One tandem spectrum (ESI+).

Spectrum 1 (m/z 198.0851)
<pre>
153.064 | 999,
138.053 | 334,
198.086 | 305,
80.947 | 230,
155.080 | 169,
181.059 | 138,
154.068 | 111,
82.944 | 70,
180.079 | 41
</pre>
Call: C6H13N3O3, [M+Na]+: Citrulline or an isomer (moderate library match). NC(=O)NCCCC(N)C(=O)O. Belongs to Organic acids and derivatives > Carboxylic acids and derivatives. Retention time: 1.2 min.
Fragment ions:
  198.086 = C6H13N3NaO3+ precursor
  181.059 = C6H10N2NaO3+ (NH3 lost)
  155.080 = C5H12N2NaO2+ (HNCO lost)
  153.064 = C5H10N2NaO2+ (CH3NO lost)
  138.053 = C5H9NNaO2+ (CH4N2O lost)

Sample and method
Sample origin: Pseudomonas aeruginosa
Instrument: timsTOF Pro
Medium: LB medium
Time: grown to OD600 about 2
Strain: isolate MHH17767
Extract: methanol
Material: bacterial cell pellet
Method: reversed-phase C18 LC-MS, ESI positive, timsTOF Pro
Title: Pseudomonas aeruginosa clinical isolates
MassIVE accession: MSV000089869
